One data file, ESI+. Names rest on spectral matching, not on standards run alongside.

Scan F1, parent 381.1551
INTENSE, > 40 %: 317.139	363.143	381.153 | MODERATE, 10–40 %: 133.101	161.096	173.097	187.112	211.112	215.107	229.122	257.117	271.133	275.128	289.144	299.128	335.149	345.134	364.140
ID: Ion formula C19H25O8+; adduct and structure open. Confidence 1.00. Retention time: 4.7 min.
Peak assignments: 161.096 C11H13O+; 173.097 C12H13O+; 187.112 C13H15O+; 211.112 C15H15O+; 215.107 C14H15O2+; 229.122 C15H17O2+; 257.117 C16H17O3+; 271.133 C17H19O3+; 275.128 C16H19O4+; 289.144 C17H21O4+ loss of C2H4O4; 299.128 C18H19O4+ loss of CH6O4; 317.139 C18H21O5+ loss of CH2O2 + H2O; 335.149 C18H23O6+ loss of CH2O2; 345.134 C19H21O6+ loss of 2 H2O; 363.143 C19H23O7+ loss of H2O; 381.153 C19H25O8+ precursor

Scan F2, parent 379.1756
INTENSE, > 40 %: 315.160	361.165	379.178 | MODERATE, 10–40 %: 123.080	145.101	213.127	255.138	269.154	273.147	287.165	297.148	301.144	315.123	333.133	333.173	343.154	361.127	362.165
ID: Unassigned. Retention time: 5.6 min.

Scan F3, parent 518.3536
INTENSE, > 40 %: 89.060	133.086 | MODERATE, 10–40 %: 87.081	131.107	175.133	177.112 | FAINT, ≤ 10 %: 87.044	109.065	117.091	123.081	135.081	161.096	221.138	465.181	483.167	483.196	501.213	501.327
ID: Likely formula C23H48O11 ([M+NH4]+, ion C23H52NO11+). Likely class: Organooxygen compounds. Confidence 0.97. Retention time: 5.9 min.
Ranked candidates for C23H48O11 [M+NH4]+: 0.22 CCCOCCOCCOCCOCCOCCOCCOCCOCCOCCOCCO; 0.18 CC(C)OCCOCCOCCOCCOCCOCCOCCOCCOCCOCCO; 0.60 not listed
Peak assignments: 87.044 C4H7O2+; 87.081 C5H11O+; 89.060 C4H9O2+; 117.091 C6H13O2+; 131.107 C7H15O2+; 175.133 C9H19O3+; 177.112 C8H17O4+; 501.327 C23H49O11+ loss of NH3

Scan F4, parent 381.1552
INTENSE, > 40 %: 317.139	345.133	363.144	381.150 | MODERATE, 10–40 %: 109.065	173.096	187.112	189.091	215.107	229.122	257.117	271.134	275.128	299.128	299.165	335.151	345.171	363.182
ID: Unknown. Retention time: 5.0 min.

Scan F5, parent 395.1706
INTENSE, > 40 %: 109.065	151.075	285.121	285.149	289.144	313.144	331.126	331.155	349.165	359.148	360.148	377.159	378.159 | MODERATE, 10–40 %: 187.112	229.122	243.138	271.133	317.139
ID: Ion formula C20H27O8+; adduct and structure open. Confidence 1.00. Retention time: 5.4 min.
Peak assignments: 109.065 C7H9O+; 151.075 C9H11O2+; 187.112 C13H15O+; 229.122 C15H17O2+; 243.138 C16H19O2+; 271.133 C17H19O3+; 285.149 C18H21O3+; 289.144 C17H21O4+; 313.144 C19H21O4+ loss of CH6O4; 317.139 C18H21O5+ loss of C2H6O3; 331.155 C19H23O5+ loss of CH2O2 + H2O; 349.165 C19H25O6+ loss of CH2O2; 359.148 C20H23O6+ loss of 2 H2O; 377.159 C20H25O7+ loss of H2O

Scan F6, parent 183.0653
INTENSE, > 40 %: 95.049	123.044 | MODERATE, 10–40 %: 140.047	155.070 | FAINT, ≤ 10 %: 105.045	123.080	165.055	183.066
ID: C9H10O4, seen as [M+H]+. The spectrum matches Syringaldehyde, COc1cc(C=O)cc(OC)c1O (MSI level 2). Belongs to Phenols. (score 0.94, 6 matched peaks). Retention time: 4.5 min.
Peak assignments: 95.049 C6H7O+ loss of C3H4O3; 123.044 C7H7O2+ loss of C2H4O2; 140.047 C7H8O3+•; 155.070 C8H11O3+ loss of CO; 183.066 C9H11O4+ precursor

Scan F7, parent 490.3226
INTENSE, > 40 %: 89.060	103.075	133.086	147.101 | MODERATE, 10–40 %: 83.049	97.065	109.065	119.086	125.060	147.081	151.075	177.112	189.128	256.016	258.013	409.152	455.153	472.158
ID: Likely formula C21H44O11 ([M+NH4]+, ion C21H48NO11+). Confidence 0.96. Retention time: 4.7 min.
Ranked candidates for C21H44O11 [M+NH4]+: 0.47 COCCOCCOCCOCCOCCOCCOCCOCCOCCOCCO; 0.53 not listed
Peak assignments: 83.049 C5H7O+; 89.060 C4H9O2+; 97.065 C6H9O+; 103.075 C5H11O2+; 109.065 C7H9O+; 119.086 C9H11+; 125.060 C7H9O2+; 147.081 C10H11O+; 147.101 C7H15O3+; 151.075 C9H11O2+; 177.112 C8H17O4+; 189.128 C13H17O+

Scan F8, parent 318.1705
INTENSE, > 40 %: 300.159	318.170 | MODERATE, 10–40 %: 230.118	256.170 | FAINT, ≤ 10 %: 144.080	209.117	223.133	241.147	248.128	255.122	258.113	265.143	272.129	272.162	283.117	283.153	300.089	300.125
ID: Ion formula C18H24NO4+; adduct and structure open. Confidence 0.96. Retention time: 5.1 min.
Peak assignments: 144.080 C10H10N+; 223.133 C13H19O3+ loss of C5H5NO; 230.118 C14H16NO2+ loss of C4H8O2; 248.128 C14H18NO3+ loss of C4H6O; 256.170 C17H22NO+ loss of CH2O3; 258.113 C15H16NO3+ loss of C3H8O; 272.129 C16H18NO3+ loss of C2H6O; 300.159 C18H22NO3+ loss of H2O; 318.170 C18H24NO4+ precursor

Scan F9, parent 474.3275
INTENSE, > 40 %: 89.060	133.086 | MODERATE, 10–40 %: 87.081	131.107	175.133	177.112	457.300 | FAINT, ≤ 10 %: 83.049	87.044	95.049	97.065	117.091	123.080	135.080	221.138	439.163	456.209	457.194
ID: Likely formula C21H44O10 ([M+NH4]+, ion C21H48NO10+). Likely class: Organooxygen compounds. Confidence 0.97. Retention time: 5.8 min.
Ranked candidates for C21H44O10 [M+NH4]+: 0.44 CCCOCCOCCOCCOCCOCCOCCOCCOCCOCCO; 0.14 CC(C)OCCOCCOCCOCCOCCOCCOCCOCCOCCO; 0.04 CC(C)C(O)COCCOCCOCCOCCOCCOCCOCCOCCO; 0.38 not listed
Peak assignments: 87.044 C4H7O2+; 87.081 C5H11O+; 89.060 C4H9O2+; 117.091 C6H13O2+; 131.107 C7H15O2+; 175.133 C9H19O3+; 177.112 C8H17O4+; 457.300 C21H45O10+ loss of NH3

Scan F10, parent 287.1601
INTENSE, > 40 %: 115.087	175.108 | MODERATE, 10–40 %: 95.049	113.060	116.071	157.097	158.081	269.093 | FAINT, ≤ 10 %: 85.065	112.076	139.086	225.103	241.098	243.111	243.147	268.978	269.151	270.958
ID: Likely formula C13H22N2O5 ([M+H]+, ion C13H23N2O5+). Likely class: Carboxylic acids and derivatives. Confidence 0.97. Retention time: 2.8 min.
Ranked candidates for C13H22N2O5 [M+H]+: 0.16 CC(=O)NC(CCCNC(=O)C=C(C)CCO)C(=O)O (in silico); 0.03 CC(=O)CCCC(=O)NCCCC(NC(C)=O)C(=O)O (in silico); 0.81 not listed
Peak assignments: 95.049 C6H7O+; 112.076 C6H10NO+; 113.060 C6H9O2+; 115.087 C5H11N2O+; 116.071 C5H10NO2+; 139.086 C7H11N2O+; 157.097 C7H13N2O2+; 158.081 C7H12NO3+; 175.108 C7H15N2O3+; 269.151 C13H21N2O4+ loss of H2O

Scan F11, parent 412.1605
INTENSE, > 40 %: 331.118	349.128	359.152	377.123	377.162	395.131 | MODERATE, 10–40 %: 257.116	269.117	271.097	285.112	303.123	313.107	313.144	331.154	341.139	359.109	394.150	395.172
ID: Ion formula C19H26NO9+; adduct and structure open. Confidence 0.99. Retention time: 3.8 min.
Peak assignments: 269.117 C17H17O3+; 271.097 C16H15O4+; 285.112 C17H17O4+; 303.123 C17H19O5+; 313.107 C18H17O5+ loss of CH9NO4; 331.118 C18H19O6+ loss of CH7NO3; 349.128 C18H21O7+ loss of CH5NO2; 377.123 C19H21O8+ loss of H2O + NH3; 394.150 C19H24NO8+ loss of H2O

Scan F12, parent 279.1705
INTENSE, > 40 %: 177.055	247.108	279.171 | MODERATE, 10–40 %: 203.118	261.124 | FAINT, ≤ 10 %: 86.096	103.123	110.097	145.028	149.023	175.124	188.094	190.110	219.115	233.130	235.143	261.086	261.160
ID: Likely formula C15H22N2O3 ([M+H]+, ion C15H23N2O3+). Likely class: Cinnamic acids and derivatives. Confidence 0.91. Retention time: 3.3 min.
Ranked candidates for C15H22N2O3 [M+H]+: 0.29 Feruloylcadaverine, COc1cc(C=CC(=O)NCCCCCN)ccc1O; 0.71 not listed
Peak assignments: 86.096 C5H12N+; 103.123 C5H15N2+; 110.097 C7H12N+; 145.028 C9H5O2+; 149.023 C8H5O3+; 175.124 C11H15N2+; 177.055 C10H9O3+; 190.110 C11H14N2O+•; 203.118 C12H15N2O+ loss of C3H8O2; 235.143 C13H19N2O2+ loss of C2H4O; 261.160 C15H21N2O2+ loss of H2O; 279.171 C15H23N2O3+ precursor

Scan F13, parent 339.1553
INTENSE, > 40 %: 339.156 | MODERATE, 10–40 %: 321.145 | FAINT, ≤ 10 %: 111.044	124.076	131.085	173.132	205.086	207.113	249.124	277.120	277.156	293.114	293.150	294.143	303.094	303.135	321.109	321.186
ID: Ion formula C16H23N2O6+; adduct and structure open. Confidence 0.90. Retention time: 2.3 min.
Peak assignments: 111.044 C6H7O2+; 124.076 C7H10NO+; 131.085 C10H11+; 173.132 C13H17+; 205.086 C12H13O3+; 207.113 C11H15N2O2+; 249.124 C13H17N2O3+ loss of C3H6O3; 293.114 C14H17N2O5+ loss of C2H6O; 293.150 C15H21N2O4+ loss of CH2O2; 303.135 C16H19N2O4+ loss of 2 H2O; 321.145 C16H21N2O5+ loss of H2O; 339.156 C16H23N2O6+ precursor

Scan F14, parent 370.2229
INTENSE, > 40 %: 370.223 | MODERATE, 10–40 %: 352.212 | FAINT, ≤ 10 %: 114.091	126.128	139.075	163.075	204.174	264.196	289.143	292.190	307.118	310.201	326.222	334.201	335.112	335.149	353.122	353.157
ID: Formula C19H31NO6 ([M+H]+), rings plus double bonds: 5. No structure assigned. Retention time: 4.4 min.
Peak assignments: 114.091 C6H12NO+; 126.128 C8H16N+; 139.075 C8H11O2+; 163.075 C10H11O2+; 204.174 C14H22N+; 264.196 C16H26NO2+; 289.143 C17H21O4+ loss of C2H11NO2; 292.190 C17H26NO3+ loss of C2H6O3; 310.201 C17H28NO4+ loss of C2H4O2; 334.201 C19H28NO4+ loss of 2 H2O; 352.212 C19H30NO5+ loss of H2O; 370.223 C19H32NO6+ precursor

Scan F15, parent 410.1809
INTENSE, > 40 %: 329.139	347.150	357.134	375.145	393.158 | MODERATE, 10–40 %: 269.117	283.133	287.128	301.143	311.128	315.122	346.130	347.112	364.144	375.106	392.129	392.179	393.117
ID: No confident match or formula. Retention time: 4.3 min.

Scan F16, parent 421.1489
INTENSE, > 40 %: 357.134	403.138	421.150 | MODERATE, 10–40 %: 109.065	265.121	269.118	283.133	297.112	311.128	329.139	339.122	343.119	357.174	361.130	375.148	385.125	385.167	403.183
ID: Ion formula C21H25O9+; adduct and structure open. Confidence 0.92. Retention time: 4.3 min.
Peak assignments: 109.065 C7H9O+; 269.118 C17H17O3+; 283.133 C18H19O3+; 297.112 C18H17O4+; 311.128 C19H19O4+; 329.139 C19H21O5+ loss of C2H4O4; 339.122 C20H19O5+ loss of CH6O4; 357.134 C20H21O6+ loss of CH2O2 + H2O; 403.138 C21H23O8+ loss of H2O; 421.150 C21H25O9+ precursor

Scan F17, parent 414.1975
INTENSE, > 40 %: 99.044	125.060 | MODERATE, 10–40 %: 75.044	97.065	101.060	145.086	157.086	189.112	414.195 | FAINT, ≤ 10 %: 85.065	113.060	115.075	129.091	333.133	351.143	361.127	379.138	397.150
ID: Tentative composition C16H32NO11+. Confidence 0.79. Retention time: 4.2 min.
Peak assignments: 75.044 C3H7O2+; 97.065 C6H9O+; 99.044 C5H7O2+; 101.060 C5H9O2+; 113.060 C6H9O2+; 115.075 C6H11O2+; 125.060 C7H9O2+; 129.091 C7H13O2+; 145.086 C7H13O3+; 157.086 C8H13O3+; 189.112 C9H17O4+; 414.195 C16H32NO11+ precursor

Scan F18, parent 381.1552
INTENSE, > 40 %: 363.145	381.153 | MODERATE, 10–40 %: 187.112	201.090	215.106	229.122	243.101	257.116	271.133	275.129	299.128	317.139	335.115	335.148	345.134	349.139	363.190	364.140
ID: Likely formula C19H24O8 ([M+H]+, ion C19H25O8+). Confidence 0.96. Retention time: 4.2 min.
Peak assignments: 187.112 C13H15O+; 201.090 C13H13O2+; 215.106 C14H15O2+; 229.122 C15H17O2+; 243.101 C15H15O3+; 271.133 C17H19O3+; 275.129 C16H19O4+; 299.128 C18H19O4+ loss of CH6O4; 317.139 C18H21O5+ loss of CH2O2 + H2O; 345.134 C19H21O6+ loss of 2 H2O; 363.145 C19H23O7+ loss of H2O; 381.153 C19H25O8+ precursor

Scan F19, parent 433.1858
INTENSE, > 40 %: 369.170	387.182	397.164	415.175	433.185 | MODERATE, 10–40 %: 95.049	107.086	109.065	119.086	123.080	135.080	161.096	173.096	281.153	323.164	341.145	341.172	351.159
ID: Likely formula C23H28O8 ([M+H]+, ion C23H29O8+). Confidence 0.71. Retention time: 6.0 min.
Peak assignments: 95.049 C6H7O+; 107.086 C8H11+; 109.065 C7H9O+; 119.086 C9H11+; 161.096 C11H13O+; 173.096 C12H13O+; 281.153 C19H21O2+; 323.164 C21H23O3+; 351.159 C22H23O4+ loss of CH6O4; 369.170 C22H25O5+ loss of CH2O2 + H2O; 397.164 C23H25O6+ loss of 2 H2O; 415.175 C23H27O7+ loss of H2O; 433.185 C23H29O8+ precursor

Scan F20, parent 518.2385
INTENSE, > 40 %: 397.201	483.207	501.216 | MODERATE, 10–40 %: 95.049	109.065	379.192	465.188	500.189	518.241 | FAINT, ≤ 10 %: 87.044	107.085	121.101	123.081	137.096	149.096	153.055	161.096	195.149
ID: Likely formula C27H32O9 ([M+NH4]+, ion C27H36NO9+). Confidence 0.90. Retention time: 5.8 min.
Peak assignments: 87.044 C4H7O2+; 95.049 C6H7O+; 107.085 C8H11+; 109.065 C7H9O+; 137.096 C9H13O+; 149.096 C10H13O+; 153.055 C8H9O3+; 161.096 C11H13O+; 379.192 C24H27O4+; 397.201 C24H29O5+; 518.241 C27H36NO9+ precursor

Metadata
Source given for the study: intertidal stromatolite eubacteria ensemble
Instrument: Q Exactive
Material: pool water (dissolved organic matter)
Site: S4
Method: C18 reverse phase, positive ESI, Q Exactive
Setting: stromatolite barrage pool
Dataset: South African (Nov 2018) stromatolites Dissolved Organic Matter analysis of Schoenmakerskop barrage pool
